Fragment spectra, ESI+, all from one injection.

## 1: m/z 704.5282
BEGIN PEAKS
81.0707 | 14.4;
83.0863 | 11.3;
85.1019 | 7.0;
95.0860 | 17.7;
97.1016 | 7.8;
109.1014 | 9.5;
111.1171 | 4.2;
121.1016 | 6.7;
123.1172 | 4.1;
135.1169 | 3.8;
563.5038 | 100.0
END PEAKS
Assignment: Composition C38H75NO8P+; not identified further. (p = 1.00). Elutes at 7.6 min.
Peak assignments: 563.5038 = C36H67O4+ loss of C2H8NO4P; 123.1172 = C9H15+; 121.1016 = C9H13+; 111.1171 = C8H15+; 109.1014 = C8H13+; 97.1016 = C7H13+; 95.0860 = C7H11+; 85.1019 = C6H13+; 83.0863 = C6H11+; 81.0707 = C6H9+

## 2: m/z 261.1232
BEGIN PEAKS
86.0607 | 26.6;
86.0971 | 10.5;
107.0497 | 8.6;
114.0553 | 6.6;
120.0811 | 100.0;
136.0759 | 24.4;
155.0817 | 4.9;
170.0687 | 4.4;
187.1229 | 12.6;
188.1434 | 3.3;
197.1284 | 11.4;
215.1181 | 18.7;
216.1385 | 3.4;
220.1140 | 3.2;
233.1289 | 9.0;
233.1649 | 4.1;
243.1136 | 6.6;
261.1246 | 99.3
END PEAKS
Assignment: Ion C14H17N2O3+, likely [M+H]+ of C14H16N2O3; structure open. (p = 0.96). Elutes at 7.4 min.
Peak assignments: 261.1246 = C14H17N2O3+ precursor; 243.1136 = C14H15N2O2+ loss of H2O; 233.1289 = C13H17N2O2+ loss of CO; 215.1181 = C13H15N2O+ loss of CH2O2; 187.1229 = C12H15N2+ loss of C2H2O3; 155.0817 = C7H11N2O2+ loss of C7H6O; 136.0759 = C8H10NO+ loss of C6H7NO2; 120.0811 = C8H10N+ loss of C6H7NO3; 114.0553 = C5H8NO2+ loss of C9H9NO; 107.0497 = C7H7O+ loss of C7H10N2O2; 86.0971 = C5H12N+ loss of C9H5NO3; 86.0607 = C4H8NO+ loss of C10H9NO2
Structure candidates for C14H16N2O3 [M+H]+, most likely first: cyclo(Phe-4-Hyp), O=C1C(Cc2ccccc2)N=C(O)C2CC(O)CN12: 0.26; cyclo(-L-Phe-D-6-Hyp), O=C1C(Cc2ccccc2)N=C(O)C2(O)CCCN12: 0.10; 3S-hydroxylcyclo(S-Pro-S-Phe), O=C1NC(Cc2ccccc2)C(=O)N2C(O)CCC12: 0.04; something else: 0.60

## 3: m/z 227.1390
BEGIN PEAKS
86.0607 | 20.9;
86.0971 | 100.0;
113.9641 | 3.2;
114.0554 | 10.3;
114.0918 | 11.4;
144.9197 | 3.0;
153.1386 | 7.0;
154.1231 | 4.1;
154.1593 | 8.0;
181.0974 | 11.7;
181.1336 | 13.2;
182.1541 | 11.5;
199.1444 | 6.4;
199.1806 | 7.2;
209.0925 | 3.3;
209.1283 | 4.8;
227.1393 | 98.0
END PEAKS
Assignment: Composition C11H19N2O3+; not identified further. Class: Carboxylic acids and derivatives. (p = 1.00). Elutes at 7.6 min.
Peak assignments: 227.1393 = C11H19N2O3+ precursor; 209.1283 = C11H17N2O2+ loss of H2O; 199.1444 = C10H19N2O2+ loss of CO; 181.1336 = C10H17N2O+ loss of CH2O2; 181.0974 = C9H13N2O2+ loss of C2H6O; 154.1231 = C9H16NO+ loss of C2H3NO2; 153.1386 = C9H17N2+ loss of C2H2O3; 114.0918 = C6H12NO+ loss of C5H7NO2; 114.0554 = C5H8NO2+ loss of C6H11NO; 86.0971 = C5H12N+ loss of C6H7NO3; 86.0607 = C4H8NO+ loss of C7H11NO2

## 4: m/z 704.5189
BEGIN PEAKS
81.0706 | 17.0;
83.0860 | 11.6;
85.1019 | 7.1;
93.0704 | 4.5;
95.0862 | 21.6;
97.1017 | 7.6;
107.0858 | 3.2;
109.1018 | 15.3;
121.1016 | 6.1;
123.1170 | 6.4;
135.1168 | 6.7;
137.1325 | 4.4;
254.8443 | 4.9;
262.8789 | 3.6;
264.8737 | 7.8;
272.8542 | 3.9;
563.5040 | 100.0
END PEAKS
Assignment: Composition C38H75NO8P+; not identified further. Class: Glycerophospholipids. (p = 1.00). Elutes at 7.8 min.
Peak assignments: 563.5040 = C36H67O4+ loss of C2H8NO4P; 137.1325 = C10H17+; 135.1168 = C10H15+; 123.1170 = C9H15+; 121.1016 = C9H13+; 109.1018 = C8H13+; 97.1017 = C7H13+; 95.0862 = C7H11+; 93.0704 = C7H9+; 85.1019 = C6H13+; 83.0860 = C6H11+; 81.0706 = C6H9+

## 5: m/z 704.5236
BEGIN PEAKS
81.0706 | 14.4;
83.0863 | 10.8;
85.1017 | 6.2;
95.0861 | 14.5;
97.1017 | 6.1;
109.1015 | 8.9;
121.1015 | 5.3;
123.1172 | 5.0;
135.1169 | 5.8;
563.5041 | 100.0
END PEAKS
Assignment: Level 3: PE 33:1 | C38H74NO8P | [M+H]+. Elutes at 7.4 min.
Peak assignments: 563.5041 = C36H67O4+ loss of C2H8NO4P; 135.1169 = C10H15+; 123.1172 = C9H15+; 121.1015 = C9H13+; 109.1015 = C8H13+; 97.1017 = C7H13+; 95.0861 = C7H11+; 85.1017 = C6H13+; 83.0863 = C6H11+; 81.0706 = C6H9+

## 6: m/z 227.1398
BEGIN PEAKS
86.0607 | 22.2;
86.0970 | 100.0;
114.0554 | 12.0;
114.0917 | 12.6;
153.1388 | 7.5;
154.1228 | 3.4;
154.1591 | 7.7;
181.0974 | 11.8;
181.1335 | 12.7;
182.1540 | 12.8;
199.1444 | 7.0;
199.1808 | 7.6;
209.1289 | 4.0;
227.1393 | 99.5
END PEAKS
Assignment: Composition C11H19N2O3+; not identified further. (p = 1.00). Elutes at 7.9 min.
Peak assignments: 227.1393 = C11H19N2O3+ precursor; 209.1289 = C11H17N2O2+ loss of H2O; 199.1444 = C10H19N2O2+ loss of CO; 181.1335 = C10H17N2O+ loss of CH2O2; 181.0974 = C9H13N2O2+ loss of C2H6O; 153.1388 = C9H17N2+ loss of C2H2O3; 114.0917 = C6H12NO+ loss of C5H7NO2; 114.0554 = C5H8NO2+ loss of C6H11NO; 86.0970 = C5H12N+ loss of C6H7NO3; 86.0607 = C4H8NO+ loss of C7H11NO2

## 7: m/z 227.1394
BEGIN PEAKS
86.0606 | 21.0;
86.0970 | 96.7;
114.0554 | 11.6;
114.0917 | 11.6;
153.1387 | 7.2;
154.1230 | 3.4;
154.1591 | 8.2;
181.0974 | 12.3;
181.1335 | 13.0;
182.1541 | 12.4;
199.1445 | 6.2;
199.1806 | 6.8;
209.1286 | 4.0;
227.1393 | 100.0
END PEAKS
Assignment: Ion C11H19N2O3+, likely [M+H]+ of C11H18N2O3; structure open. Class: Carboxylic acids and derivatives. (p = 0.86). Elutes at 8.0 min.
Peak assignments: 227.1393 = C11H19N2O3+ precursor; 209.1286 = C11H17N2O2+ loss of H2O; 199.1445 = C10H19N2O2+ loss of CO; 181.1335 = C10H17N2O+ loss of CH2O2; 181.0974 = C9H13N2O2+ loss of C2H6O; 153.1387 = C9H17N2+ loss of C2H2O3; 114.0917 = C6H12NO+ loss of C5H7NO2; 114.0554 = C5H8NO2+ loss of C6H11NO; 86.0970 = C5H12N+ loss of C6H7NO3; 86.0606 = C4H8NO+ loss of C7H11NO2
Structure candidates for C11H18N2O3 [M+H]+, most likely first: cyclo(L-Leu-L-4-Hyp), CC(C)CC1NC(=O)C2CC(O)CN2C1=O: 0.15; CC(C)CC1NC(=O)C2C(O)CCN2C1=O: 0.11; CCC(C)C1NC(=O)C2CC(O)CN2C1=O: 0.06; CCC(C)C1NC(=O)C2C(O)CCN2C1=O: 0.04; CC(C)CC1N=C(O)C2CCC(O)N2C1=O: 0.03; something else: 0.61

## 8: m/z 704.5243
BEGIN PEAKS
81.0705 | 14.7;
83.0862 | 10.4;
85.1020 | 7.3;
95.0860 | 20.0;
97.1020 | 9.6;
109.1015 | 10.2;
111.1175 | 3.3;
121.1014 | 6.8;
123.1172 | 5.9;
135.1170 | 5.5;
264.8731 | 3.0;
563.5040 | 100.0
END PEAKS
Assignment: PE 33:1, C38H74NO8P, [M+H]+; phosphatidylethanolamine by its class-specific fragments. Only the total of carbons and double bonds is known. Elutes at 7.5 min.
Peak assignments: 563.5040 = C36H67O4+ loss of C2H8NO4P; 135.1170 = C10H15+; 123.1172 = C9H15+; 121.1014 = C9H13+; 109.1015 = C8H13+; 97.1020 = C7H13+; 95.0860 = C7H11+; 85.1020 = C6H13+; 83.0862 = C6H11+; 81.0705 = C6H9+

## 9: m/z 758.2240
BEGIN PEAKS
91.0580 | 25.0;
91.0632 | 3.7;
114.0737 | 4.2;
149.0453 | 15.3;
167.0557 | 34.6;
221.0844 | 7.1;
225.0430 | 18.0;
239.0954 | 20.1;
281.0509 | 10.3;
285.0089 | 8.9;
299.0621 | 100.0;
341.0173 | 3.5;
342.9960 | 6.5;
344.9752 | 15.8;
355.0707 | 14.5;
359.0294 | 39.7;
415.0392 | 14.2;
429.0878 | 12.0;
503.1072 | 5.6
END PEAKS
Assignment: Unassigned. Elutes at 7.4 min.

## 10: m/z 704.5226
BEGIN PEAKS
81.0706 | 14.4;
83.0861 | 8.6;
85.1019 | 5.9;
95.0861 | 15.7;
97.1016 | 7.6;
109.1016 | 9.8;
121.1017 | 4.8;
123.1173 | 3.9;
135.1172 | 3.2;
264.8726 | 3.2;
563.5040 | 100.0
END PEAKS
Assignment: Fragments are those of a phosphatidylethanolamine. Mass fits PE 33:1, C38H74NO8P, as [M+H]+. Sum composition; the individual chains are not resolved. Elutes at 7.6 min.
Peak assignments: 563.5040 = C36H67O4+ loss of C2H8NO4P; 121.1017 = C9H13+; 109.1016 = C8H13+; 97.1016 = C7H13+; 95.0861 = C7H11+; 85.1019 = C6H13+; 83.0861 = C6H11+; 81.0706 = C6H9+

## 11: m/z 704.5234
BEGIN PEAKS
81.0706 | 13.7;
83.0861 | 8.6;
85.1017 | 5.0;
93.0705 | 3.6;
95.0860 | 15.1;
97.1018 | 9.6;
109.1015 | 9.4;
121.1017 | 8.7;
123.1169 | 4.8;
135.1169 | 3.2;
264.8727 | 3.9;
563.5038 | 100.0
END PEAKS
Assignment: PE 33:1, C38H74NO8P, [M+H]+; phosphatidylethanolamine by its class-specific fragments. Elutes at 7.7 min.
Peak assignments: 563.5038 = C36H67O4+ loss of C2H8NO4P; 123.1169 = C9H15+; 121.1017 = C9H13+; 109.1015 = C8H13+; 97.1018 = C7H13+; 95.0860 = C7H11+; 85.1017 = C6H13+; 83.0861 = C6H11+; 81.0706 = C6H9+

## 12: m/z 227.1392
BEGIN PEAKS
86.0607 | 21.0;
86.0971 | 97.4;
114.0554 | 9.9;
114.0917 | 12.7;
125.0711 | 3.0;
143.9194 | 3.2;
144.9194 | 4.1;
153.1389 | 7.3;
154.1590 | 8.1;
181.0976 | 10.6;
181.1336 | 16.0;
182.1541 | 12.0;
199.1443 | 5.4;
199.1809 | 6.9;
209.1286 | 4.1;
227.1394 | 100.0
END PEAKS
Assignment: Composition C11H19N2O3+; not identified further. Class: Carboxylic acids and derivatives. (p = 1.00). Elutes at 7.5 min.
Peak assignments: 227.1394 = C11H19N2O3+ precursor; 209.1286 = C11H17N2O2+ loss of H2O; 199.1443 = C10H19N2O2+ loss of CO; 181.1336 = C10H17N2O+ loss of CH2O2; 181.0976 = C9H13N2O2+ loss of C2H6O; 153.1389 = C9H17N2+ loss of C2H2O3; 114.0917 = C6H12NO+ loss of C5H7NO2; 114.0554 = C5H8NO2+ loss of C6H11NO; 86.0971 = C5H12N+ loss of C6H7NO3; 86.0607 = C4H8NO+ loss of C7H11NO2

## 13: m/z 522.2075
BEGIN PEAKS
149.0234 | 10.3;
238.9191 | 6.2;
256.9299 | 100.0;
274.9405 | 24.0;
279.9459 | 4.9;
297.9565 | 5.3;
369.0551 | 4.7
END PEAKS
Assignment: Not annotated. Elutes at 7.6 min.

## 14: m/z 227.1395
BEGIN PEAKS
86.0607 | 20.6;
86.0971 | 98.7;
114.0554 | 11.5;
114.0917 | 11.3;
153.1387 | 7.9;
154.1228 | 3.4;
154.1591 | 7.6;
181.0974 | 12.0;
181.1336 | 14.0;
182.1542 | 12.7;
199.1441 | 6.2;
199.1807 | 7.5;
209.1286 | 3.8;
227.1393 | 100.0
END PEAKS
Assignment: Composition C11H19N2O3+; not identified further. (p = 1.00). Elutes at 8.1 min.
Peak assignments: 227.1393 = C11H19N2O3+ precursor; 199.1441 = C10H19N2O2+ loss of CO; 181.1336 = C10H17N2O+ loss of CH2O2; 181.0974 = C9H13N2O2+ loss of C2H6O; 153.1387 = C9H17N2+ loss of C2H2O3; 114.0917 = C6H12NO+ loss of C5H7NO2; 114.0554 = C5H8NO2+ loss of C6H11NO; 86.0971 = C5H12N+ loss of C6H7NO3; 86.0607 = C4H8NO+ loss of C7H11NO2

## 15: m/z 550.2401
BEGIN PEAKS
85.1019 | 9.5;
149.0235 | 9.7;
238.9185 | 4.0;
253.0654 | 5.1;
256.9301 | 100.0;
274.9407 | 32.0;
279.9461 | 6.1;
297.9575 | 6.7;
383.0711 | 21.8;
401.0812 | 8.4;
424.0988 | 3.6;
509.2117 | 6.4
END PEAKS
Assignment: Unknown. Elutes at 8.0 min.

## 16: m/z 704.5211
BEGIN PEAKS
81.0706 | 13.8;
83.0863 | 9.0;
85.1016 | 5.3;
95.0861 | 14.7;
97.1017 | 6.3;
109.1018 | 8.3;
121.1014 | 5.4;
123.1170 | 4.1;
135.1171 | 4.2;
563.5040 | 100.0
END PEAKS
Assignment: PE 33:1, C38H74NO8P, [M+H]+; phosphatidylethanolamine by its class-specific fragments. Elutes at 7.5 min.
Peak assignments: 563.5040 = C36H67O4+ loss of C2H8NO4P; 135.1171 = C10H15+; 123.1170 = C9H15+; 121.1014 = C9H13+; 109.1018 = C8H13+; 97.1017 = C7H13+; 95.0861 = C7H11+; 85.1016 = C6H13+; 83.0863 = C6H11+; 81.0706 = C6H9+

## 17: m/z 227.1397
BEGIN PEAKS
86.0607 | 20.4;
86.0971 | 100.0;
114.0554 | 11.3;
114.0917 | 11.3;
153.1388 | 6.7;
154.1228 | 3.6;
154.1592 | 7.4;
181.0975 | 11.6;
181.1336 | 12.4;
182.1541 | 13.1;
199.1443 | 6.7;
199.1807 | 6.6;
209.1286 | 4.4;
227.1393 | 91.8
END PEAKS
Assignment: Composition C11H19N2O3+; not identified further. (p = 1.00). Elutes at 7.8 min.
Peak assignments: 227.1393 = C11H19N2O3+ precursor; 209.1286 = C11H17N2O2+ loss of H2O; 199.1443 = C10H19N2O2+ loss of CO; 181.1336 = C10H17N2O+ loss of CH2O2; 181.0975 = C9H13N2O2+ loss of C2H6O; 153.1388 = C9H17N2+ loss of C2H2O3; 114.0917 = C6H12NO+ loss of C5H7NO2; 114.0554 = C5H8NO2+ loss of C6H11NO; 86.0971 = C5H12N+ loss of C6H7NO3; 86.0607 = C4H8NO+ loss of C7H11NO2

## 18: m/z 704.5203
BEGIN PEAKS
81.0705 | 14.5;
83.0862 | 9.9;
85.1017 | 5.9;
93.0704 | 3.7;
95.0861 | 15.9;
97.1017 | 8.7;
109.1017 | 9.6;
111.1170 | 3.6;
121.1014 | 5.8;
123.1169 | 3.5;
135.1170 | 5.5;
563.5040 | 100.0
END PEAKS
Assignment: phosphatidylethanolamine; PE 33:1; C38H74NO8P; [M+H]+. Elutes at 7.6 min.
Peak assignments: 563.5040 = C36H67O4+ loss of C2H8NO4P; 135.1170 = C10H15+; 121.1014 = C9H13+; 109.1017 = C8H13+; 97.1017 = C7H13+; 95.0861 = C7H11+; 85.1017 = C6H13+; 83.0862 = C6H11+; 81.0705 = C6H9+

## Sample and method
Acquired on: Q Exactive
Preparation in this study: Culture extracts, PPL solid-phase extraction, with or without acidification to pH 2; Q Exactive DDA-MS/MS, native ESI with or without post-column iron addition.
This injection: medium: iron-free medium; extract: PPL SPE, not acidified; method: native ESI with post-column iron addition; run type: medium control
Dataset: Altermonas Iron Limiting Media Metabolomic Profling
Tags: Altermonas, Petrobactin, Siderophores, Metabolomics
